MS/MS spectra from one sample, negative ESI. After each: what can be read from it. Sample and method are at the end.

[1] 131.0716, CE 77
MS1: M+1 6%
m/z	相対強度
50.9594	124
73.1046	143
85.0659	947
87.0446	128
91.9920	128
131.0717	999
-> The ion is C6H11O3-. Retention 129 s.
Peak assignments: 85.0659 = C5H9O- loss of CH2O2; 87.0446 = C4H7O2- loss of C2H4O; 131.0717 = precursor

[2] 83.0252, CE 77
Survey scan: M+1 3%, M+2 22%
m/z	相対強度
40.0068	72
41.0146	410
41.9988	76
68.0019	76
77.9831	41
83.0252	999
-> Likely formula C3H4N2O ([M-H]-, ion C3H3N2O-). Retention 133 s.
Ranked candidates for C3H4N2O [M-H]-: N-cyanoacetamide, CC(=O)NC#N 0.43; none of these 0.57
Peak assignments: 41.9988 = CNO- loss of C2H3N; 68.0019 = C2N2O-•; 83.0252 = precursor

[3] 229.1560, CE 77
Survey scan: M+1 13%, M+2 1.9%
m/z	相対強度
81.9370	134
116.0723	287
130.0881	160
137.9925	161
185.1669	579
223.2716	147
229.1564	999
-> Likely formula C11H22N2O3 ([M-H]-, ion C11H21N2O3-). Retention 127 s.
Ranked candidates for C11H22N2O3 [M-H]-: Valylleucine, CC(C)CC(NC(=O)C(N)C(C)C)C(=O)O 0.24; ValylIsoleucine, CCC(C)C(NC(=O)C(N)C(C)C)C(=O)O 0.15; Leucylvaline, CC(C)CC(N)C(=O)NC(C(=O)O)C(C)C 0.03; none of these 0.58
Peak assignments: 116.0723 = C5H10NO2-; 130.0881 = C6H12NO2- loss of C5H9NO; 185.1669 = C10H21N2O- loss of CO2; 229.1564 = precursor

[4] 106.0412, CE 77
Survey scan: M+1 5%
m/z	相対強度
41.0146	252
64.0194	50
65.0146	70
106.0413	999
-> Likely formula C5H5N3 ([M-H]-, ion C5H4N3-). Retention 118 s.
Ranked candidates for C5H5N3 [M-H]-: 5-ethynyl-1H-imidazol-2-amine, C#Cc1cnc(N)[nH]1 0.11; CC(CC#N)=NC#N (in silico) 0.04; none of these 0.85
Peak assignments: 64.0194 = C4H2N- loss of CH2N2; 65.0146 = C3HN2- loss of C2H3N; 106.0413 = precursor

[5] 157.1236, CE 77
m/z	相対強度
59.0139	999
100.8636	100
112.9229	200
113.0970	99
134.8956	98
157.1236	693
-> Likely formula C9H18O2 ([M-H]-, ion C9H17O2-). Retention 136 s.
Ranked candidates for C9H18O2 [M-H]-: 3-ethyl-3,4-dimethylpentanoic acid, CCC(C)(CC(=O)O)C(C)C 0.04; 3,5,5-trimethyl-hexanoic acid, CC(CC(=O)O)CC(C)(C)C 0.04; Heptyl acetate, CCCCCCCOC(C)=O 0.04; none of these 0.88
Peak assignments: 59.0139 = C2H3O2- loss of C7H14; 113.0970 = C7H13O- loss of C2H4O; 157.1236 = precursor

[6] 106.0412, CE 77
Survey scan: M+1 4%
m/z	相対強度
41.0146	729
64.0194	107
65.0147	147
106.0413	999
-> The ion is C5H4N3-. Retention 132 s.
Peak assignments: 64.0194 = C4H2N- loss of CH2N2; 65.0147 = C3HN2- loss of C2H3N; 106.0413 = precursor

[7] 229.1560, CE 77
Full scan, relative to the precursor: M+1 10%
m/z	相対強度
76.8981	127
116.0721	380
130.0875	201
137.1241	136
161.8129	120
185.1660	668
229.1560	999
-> Likely formula C11H22N2O3 ([M-H]-, ion C11H21N2O3-). Retention 134 s.
Ranked candidates for C11H22N2O3 [M-H]-: Valylleucine, CC(C)CC(NC(=O)C(N)C(C)C)C(=O)O 0.24; ValylIsoleucine, CCC(C)C(NC(=O)C(N)C(C)C)C(=O)O 0.15; Leucylvaline, CC(C)CC(N)C(=O)NC(C(=O)O)C(C)C 0.03; none of these 0.58
Peak assignments: 116.0721 = C5H10NO2-; 130.0875 = C6H12NO2- loss of C5H9NO; 185.1660 = C10H21N2O- loss of CO2; 229.1560 = precursor

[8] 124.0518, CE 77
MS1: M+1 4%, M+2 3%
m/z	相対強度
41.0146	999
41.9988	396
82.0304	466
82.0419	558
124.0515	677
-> The ion is C5H6N3O-. Retention 118 s.
Peak assignments: 41.9988 = CNO- loss of C4H6N2; 82.0304 = C4H4NO- loss of CH2N2; 82.0419 = C3H4N3- loss of C2H2O; 124.0515 = precursor

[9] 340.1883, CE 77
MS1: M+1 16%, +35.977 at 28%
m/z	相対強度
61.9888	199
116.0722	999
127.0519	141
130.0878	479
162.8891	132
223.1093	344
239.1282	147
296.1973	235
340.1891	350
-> The ion is C16H26N3O5-. Retention 124 s.
Peak assignments: 116.0722 = C5H10NO2-; 127.0519 = C5H7N2O2-; 130.0878 = C6H12NO2-; 223.1093 = C11H15N2O3-; 239.1282 = C11H17N3O3-•; 340.1891 = precursor

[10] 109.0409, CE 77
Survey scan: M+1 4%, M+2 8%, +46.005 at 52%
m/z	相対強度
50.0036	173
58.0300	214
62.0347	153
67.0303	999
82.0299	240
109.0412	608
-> Likely formula C5H6N2O ([M-H]-, ion C5H5N2O-). Retention 131 s.
Ranked candidates for C5H6N2O [M-H]-: N-[(Z)-2-cyanoethenyl]acetamide, CC(=O)NC=CC#N 0.36; N-(1-cyanoethenyl)acetamide, C=C(C#N)NC(C)=O 0.12; 1-Acetylimidazole, CC(=O)n1ccnc1 0.04; none of these 0.48
Peak assignments: 50.0036 = C3N- loss of C2H5NO; 67.0303 = C3H3N2- loss of C2H2O; 82.0299 = C4H4NO- loss of HCN; 109.0412 = precursor

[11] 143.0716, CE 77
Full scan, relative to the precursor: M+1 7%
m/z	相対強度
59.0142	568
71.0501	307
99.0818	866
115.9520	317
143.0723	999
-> Likely formula C7H12O3 ([M-H]-, ion C7H11O3-). Retention 129 s.
Ranked candidates for C7H12O3 [M-H]-: 7-oxoheptanoic acid, O=CCCCCCC(=O)O 0.40; 7-hydroxyhept-2-enoic acid, O=C(O)C=CCCCCO 0.07; 4-propionyl butyric acid, CCC(=O)CCCC(=O)O 0.06; none of these 0.47
Peak assignments: 59.0142 = C2H3O2- loss of C5H8O; 71.0501 = C4H7O- loss of C3H4O2; 99.0818 = C6H11O- loss of CO2; 143.0723 = precursor

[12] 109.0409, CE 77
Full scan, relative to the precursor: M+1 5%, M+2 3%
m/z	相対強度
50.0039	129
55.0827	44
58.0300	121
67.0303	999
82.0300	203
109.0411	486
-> Likely formula C5H6N2O ([M-H]-, ion C5H5N2O-). Retention 120 s.
Ranked candidates for C5H6N2O [M-H]-: N-[(Z)-2-cyanoethenyl]acetamide, CC(=O)NC=CC#N 0.36; N-(1-cyanoethenyl)acetamide, C=C(C#N)NC(C)=O 0.12; 1-Acetylimidazole, CC(=O)n1ccnc1 0.04; none of these 0.48
Peak assignments: 50.0039 = C3N- loss of C2H5NO; 67.0303 = C3H3N2- loss of C2H2O; 82.0300 = C4H4NO- loss of HCN; 109.0411 = precursor

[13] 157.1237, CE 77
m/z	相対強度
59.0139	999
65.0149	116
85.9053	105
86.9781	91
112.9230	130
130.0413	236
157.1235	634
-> Likely formula C9H18O2 ([M-H]-, ion C9H17O2-). Retention 123 s.
Ranked candidates for C9H18O2 [M-H]-: 3,5,5-trimethyl-hexanoic acid, CC(CC(=O)O)CC(C)(C)C 0.33; Heptyl acetate, CCCCCCCOC(C)=O 0.03; none of these 0.64
Peak assignments: 59.0139 = C2H3O2- loss of C7H14; 157.1235 = precursor

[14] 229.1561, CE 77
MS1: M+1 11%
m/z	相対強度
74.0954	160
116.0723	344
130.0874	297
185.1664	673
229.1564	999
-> Likely formula C11H22N2O3 ([M-H]-, ion C11H21N2O3-). Retention 131 s.
Ranked candidates for C11H22N2O3 [M-H]-: Valylleucine, CC(C)CC(NC(=O)C(N)C(C)C)C(=O)O 0.24; ValylIsoleucine, CCC(C)C(NC(=O)C(N)C(C)C)C(=O)O 0.15; Leucylvaline, CC(C)CC(N)C(=O)NC(C(=O)O)C(C)C 0.03; none of these 0.58
Peak assignments: 116.0723 = C5H10NO2-; 130.0874 = C6H12NO2- loss of C5H9NO; 185.1664 = C10H21N2O- loss of CO2; 229.1564 = precursor

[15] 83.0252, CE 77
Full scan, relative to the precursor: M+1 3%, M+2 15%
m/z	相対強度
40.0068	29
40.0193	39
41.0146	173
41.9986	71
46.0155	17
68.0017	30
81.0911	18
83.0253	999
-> The ion is C3H3N2O-. Retention 126 s.
Peak assignments: 40.0193 = C2H2N- loss of HNCO; 41.9986 = CNO- loss of C2H3N; 68.0017 = C2N2O-•; 83.0253 = precursor

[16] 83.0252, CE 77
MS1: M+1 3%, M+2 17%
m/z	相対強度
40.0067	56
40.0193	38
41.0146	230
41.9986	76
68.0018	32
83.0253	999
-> The ion is C3H3N2O-. Retention 119 s.
Peak assignments: 40.0193 = C2H2N- loss of HNCO; 41.9986 = CNO- loss of C2H3N; 68.0018 = C2N2O-•; 83.0253 = precursor

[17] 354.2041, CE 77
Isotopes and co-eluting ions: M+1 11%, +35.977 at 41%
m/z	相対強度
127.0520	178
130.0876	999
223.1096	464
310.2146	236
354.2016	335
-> The ion is C17H28N3O5-. Retention 117 s.
Peak assignments: 127.0520 = C5H7N2O2-; 130.0876 = C6H12NO2-; 223.1096 = C11H15N2O3-; 310.2146 = C16H28N3O3- loss of CO2; 354.2016 = precursor

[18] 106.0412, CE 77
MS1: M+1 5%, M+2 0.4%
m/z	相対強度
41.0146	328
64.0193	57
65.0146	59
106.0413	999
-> The ion is C5H4N3-. Retention 122 s.
Peak assignments: 64.0193 = C4H2N- loss of CH2N2; 65.0146 = C3HN2- loss of C2H3N; 106.0413 = precursor

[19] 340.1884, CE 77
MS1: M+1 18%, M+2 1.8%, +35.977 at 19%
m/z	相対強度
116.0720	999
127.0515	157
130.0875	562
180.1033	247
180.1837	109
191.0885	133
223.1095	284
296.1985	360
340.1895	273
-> Likely formula C16H27N3O5 ([M-H]-, ion C16H26N3O5-). Retention 135 s.
Peak assignments: 116.0720 = C5H10NO2-; 127.0515 = C5H7N2O2-; 130.0875 = C6H12NO2-; 180.1033 = C10H14NO2-; 223.1095 = C11H15N2O3-; 296.1985 = C15H26N3O3- loss of CO2; 340.1895 = precursor

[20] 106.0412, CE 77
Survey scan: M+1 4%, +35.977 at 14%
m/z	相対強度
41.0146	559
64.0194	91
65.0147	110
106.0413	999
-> Likely formula C5H5N3 ([M-H]-, ion C5H4N3-). Retention 129 s.
Ranked candidates for C5H5N3 [M-H]-: 5-ethynyl-1H-imidazol-2-amine, C#Cc1cnc(N)[nH]1 0.11; CC(CC#N)=NC#N (in silico) 0.04; none of these 0.85
Peak assignments: 64.0194 = C4H2N- loss of CH2N2; 65.0147 = C3HN2- loss of C2H3N; 106.0413 = precursor

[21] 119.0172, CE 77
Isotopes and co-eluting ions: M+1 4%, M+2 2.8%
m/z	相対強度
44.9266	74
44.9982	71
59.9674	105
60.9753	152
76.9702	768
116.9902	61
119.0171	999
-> Ion formula probably C4H7O2S-. Retention 128 s.
Peak assignments: 44.9982 = CHO2- loss of C3H6S; 60.9753 = CHOS- loss of C3H6O; 76.9702 = CHO2S- loss of C3H6; 119.0171 = precursor

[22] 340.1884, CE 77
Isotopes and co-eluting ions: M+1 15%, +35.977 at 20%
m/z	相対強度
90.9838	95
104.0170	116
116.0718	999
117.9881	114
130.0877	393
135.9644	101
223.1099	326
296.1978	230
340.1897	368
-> The ion is C16H26N3O5-. Retention 132 s.
Peak assignments: 116.0718 = C5H10NO2-; 130.0877 = C6H12NO2-; 223.1099 = C11H15N2O3-; 296.1978 = C15H26N3O3- loss of CO2; 340.1897 = precursor

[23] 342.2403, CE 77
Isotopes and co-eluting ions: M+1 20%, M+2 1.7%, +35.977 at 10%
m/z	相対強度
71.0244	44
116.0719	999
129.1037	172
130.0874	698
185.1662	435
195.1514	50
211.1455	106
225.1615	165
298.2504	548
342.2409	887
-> Likely formula C17H33N3O4 ([M-H]-, ion C17H32N3O4-). Retention 119 s.
Peak assignments: 71.0244 = C2H3N2O-; 116.0719 = C5H10NO2-; 129.1037 = C6H13N2O-; 130.0874 = C6H12NO2-; 185.1662 = C10H21N2O-; 195.1514 = C11H19N2O-; 211.1455 = C11H19N2O2-; 225.1615 = C12H21N2O2-; 298.2504 = C16H32N3O2- loss of CO2; 342.2409 = precursor

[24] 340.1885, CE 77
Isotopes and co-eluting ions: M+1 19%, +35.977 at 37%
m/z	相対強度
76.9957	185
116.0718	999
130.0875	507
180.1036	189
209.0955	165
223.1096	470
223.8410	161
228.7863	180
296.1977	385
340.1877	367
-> The ion is C16H26N3O5-. Retention 128 s.
Peak assignments: 116.0718 = C5H10NO2-; 130.0875 = C6H12NO2-; 180.1036 = C10H14NO2-; 209.0955 = C13H11N3-•; 223.1096 = C11H15N2O3-; 296.1977 = C15H26N3O3- loss of CO2; 340.1877 = precursor

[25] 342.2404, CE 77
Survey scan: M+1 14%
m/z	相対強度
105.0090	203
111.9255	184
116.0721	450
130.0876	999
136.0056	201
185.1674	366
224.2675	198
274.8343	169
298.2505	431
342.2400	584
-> Likely formula C17H33N3O4 ([M-H]-, ion C17H32N3O4-). Class: Polypeptides. Retention 123 s.
Peak assignments: 116.0721 = C5H10NO2-; 130.0876 = C6H12NO2-; 298.2505 = C16H32N3O2- loss of CO2; 342.2400 = precursor

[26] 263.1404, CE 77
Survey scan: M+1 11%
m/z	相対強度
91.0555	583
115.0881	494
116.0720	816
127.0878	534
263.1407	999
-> Likely formula C14H20N2O3 ([M-H]-, ion C14H19N2O3-). Retention 131 s.
Ranked candidates for C14H20N2O3 [M-H]-: Phenylalanylvaline, CC(C)C(NC(=O)C(N)Cc1ccccc1)C(=O)O 0.13; none of these 0.87
Peak assignments: 91.0555 = C7H7-; 115.0881 = C5H11N2O-; 116.0720 = C5H10NO2-; 127.0878 = C6H11N2O-; 263.1407 = precursor

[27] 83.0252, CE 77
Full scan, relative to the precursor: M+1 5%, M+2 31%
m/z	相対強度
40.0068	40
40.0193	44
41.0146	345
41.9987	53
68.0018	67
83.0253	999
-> Likely formula C3H4N2O ([M-H]-, ion C3H3N2O-). Retention 129 s.
Ranked candidates for C3H4N2O [M-H]-: N-cyanoacetamide, CC(=O)NC#N 0.25; none of these 0.75
Peak assignments: 40.0193 = C2H2N- loss of HNCO; 41.9987 = CNO- loss of C2H3N; 68.0018 = C2N2O-•; 83.0253 = precursor

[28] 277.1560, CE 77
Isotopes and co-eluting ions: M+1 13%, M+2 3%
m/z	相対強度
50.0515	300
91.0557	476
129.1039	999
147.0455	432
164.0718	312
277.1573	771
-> The ion is C15H21N2O3-. Retention 117 s.
Peak assignments: 91.0557 = C7H7-; 129.1039 = C6H13N2O-; 147.0455 = C9H7O2-; 164.0718 = C9H10NO2-; 277.1573 = precursor

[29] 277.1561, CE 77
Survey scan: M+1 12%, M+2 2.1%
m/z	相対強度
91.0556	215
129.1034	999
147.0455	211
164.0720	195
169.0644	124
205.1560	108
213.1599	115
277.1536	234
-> The ion is C15H21N2O3-. Class: Carboxylic acids and derivatives. Retention 121 s.
Peak assignments: 91.0556 = C7H7-; 129.1034 = C6H13N2O-; 147.0455 = C9H7O2-; 164.0720 = C9H10NO2-; 277.1536 = precursor

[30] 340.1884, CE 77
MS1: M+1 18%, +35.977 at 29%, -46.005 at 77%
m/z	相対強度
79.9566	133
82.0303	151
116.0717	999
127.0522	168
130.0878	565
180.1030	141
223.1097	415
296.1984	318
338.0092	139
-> The ion is C16H26N3O5-. Retention 121 s.
Peak assignments: 82.0303 = C4H4NO-; 116.0717 = C5H10NO2-; 127.0522 = C5H7N2O2-; 130.0878 = C6H12NO2-; 180.1030 = C10H14NO2-; 223.1097 = C11H15N2O3-; 296.1984 = C15H26N3O3- loss of CO2

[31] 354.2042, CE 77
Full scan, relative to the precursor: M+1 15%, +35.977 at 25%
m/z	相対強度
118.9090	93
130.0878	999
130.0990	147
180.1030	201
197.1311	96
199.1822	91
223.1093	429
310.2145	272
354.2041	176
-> The ion is C17H28N3O5-. Retention 131 s.
Peak assignments: 130.0878 = C6H12NO2-; 130.0990 = C5H12N3O-; 180.1030 = C10H14NO2-; 199.1822 = C11H23N2O-; 223.1093 = C11H15N2O3-; 310.2145 = C16H28N3O3- loss of CO2; 354.2041 = precursor

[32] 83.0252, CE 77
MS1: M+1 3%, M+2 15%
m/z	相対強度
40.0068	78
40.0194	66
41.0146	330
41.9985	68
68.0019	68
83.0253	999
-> The ion is C3H3N2O-. Retention 122 s.
Peak assignments: 40.0194 = C2H2N- loss of HNCO; 41.9985 = CNO- loss of C2H3N; 68.0019 = C2N2O-•; 83.0253 = precursor

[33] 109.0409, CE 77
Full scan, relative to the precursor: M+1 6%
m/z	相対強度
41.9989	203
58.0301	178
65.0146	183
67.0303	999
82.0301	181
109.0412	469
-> Likely formula C5H6N2O ([M-H]-, ion C5H5N2O-). Retention 126 s.
Ranked candidates for C5H6N2O [M-H]-: N-(1-cyanoethenyl)acetamide, C=C(C#N)NC(C)=O 0.09; 1-(1H-pyrazol-4-yl)ethanone, CC(=O)c1cn[nH]c1 0.09; none of these 0.82
Peak assignments: 41.9989 = CNO- loss of C4H5N; 65.0146 = C3HN2- loss of C2H4O; 67.0303 = C3H3N2- loss of C2H2O; 82.0301 = C4H4NO- loss of HCN; 109.0412 = precursor

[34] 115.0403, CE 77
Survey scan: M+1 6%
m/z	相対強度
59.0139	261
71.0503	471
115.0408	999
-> The ion is C5H7O3-. May be an in-source fragment. Retention 122 s.
Peak assignments: 59.0139 = C2H3O2- loss of C3H4O; 71.0503 = C4H7O- loss of CO2; 115.0408 = precursor

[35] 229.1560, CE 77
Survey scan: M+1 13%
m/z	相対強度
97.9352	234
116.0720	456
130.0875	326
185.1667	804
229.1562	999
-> Likely formula C11H22N2O3 ([M-H]-, ion C11H21N2O3-). Retention 119 s.
Ranked candidates for C11H22N2O3 [M-H]-: Valylleucine, CC(C)CC(NC(=O)C(N)C(C)C)C(=O)O 0.24; ValylIsoleucine, CCC(C)C(NC(=O)C(N)C(C)C)C(=O)O 0.15; Leucylvaline, CC(C)CC(N)C(=O)NC(C(=O)O)C(C)C 0.03; none of these 0.58
Peak assignments: 116.0720 = C5H10NO2-; 130.0875 = C6H12NO2- loss of C5H9NO; 185.1667 = C10H21N2O- loss of CO2; 229.1562 = precursor

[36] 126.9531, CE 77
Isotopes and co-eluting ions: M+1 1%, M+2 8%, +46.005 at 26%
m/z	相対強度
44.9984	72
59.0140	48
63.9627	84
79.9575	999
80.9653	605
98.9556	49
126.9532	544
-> Likely formula CH4O3S2 ([M-H]-, ion CH3O3S2-). Retention 131 s.
Ranked candidates for CH4O3S2 [M-H]-: sulfanylmethanesulfonic acid, O=S(=O)(O)CS 0.38; sulfosulfanylmethane, CSS(=O)(=O)O 0.37; none of these 0.25
Peak assignments: 44.9984 = CHO2- loss of H2OS2; 80.9653 = HO3S- loss of CH2S; 126.9532 = precursor

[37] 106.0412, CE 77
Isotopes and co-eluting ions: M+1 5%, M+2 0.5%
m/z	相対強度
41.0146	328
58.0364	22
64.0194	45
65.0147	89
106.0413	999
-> Likely formula C5H5N3 ([M-H]-, ion C5H4N3-). Retention 125 s.
Ranked candidates for C5H5N3 [M-H]-: 5-ethynyl-1H-imidazol-2-amine, C#Cc1cnc(N)[nH]1 0.11; CC(CC#N)=NC#N (in silico) 0.04; none of these 0.85
Peak assignments: 64.0194 = C4H2N- loss of CH2N2; 65.0147 = C3HN2- loss of C2H3N; 106.0413 = precursor

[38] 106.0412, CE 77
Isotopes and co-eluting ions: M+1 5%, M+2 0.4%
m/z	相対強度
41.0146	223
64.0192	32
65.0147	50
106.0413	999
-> Likely formula C5H5N3 ([M-H]-, ion C5H4N3-). Retention 136 s.
Ranked candidates for C5H5N3 [M-H]-: 5-ethynyl-1H-imidazol-2-amine, C#Cc1cnc(N)[nH]1 0.11; CC(CC#N)=NC#N (in silico) 0.04; none of these 0.85
Peak assignments: 64.0192 = C4H2N- loss of CH2N2; 65.0147 = C3HN2- loss of C2H3N; 106.0413 = precursor

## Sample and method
Sample origin: Escherichia coli
Mass spectrometer: Thermo Orbitrap Exploris 240
Material: bacterial cell pellet
Dose: 4x MIC
Strain: clinical isolate
Time: 4 h
Project: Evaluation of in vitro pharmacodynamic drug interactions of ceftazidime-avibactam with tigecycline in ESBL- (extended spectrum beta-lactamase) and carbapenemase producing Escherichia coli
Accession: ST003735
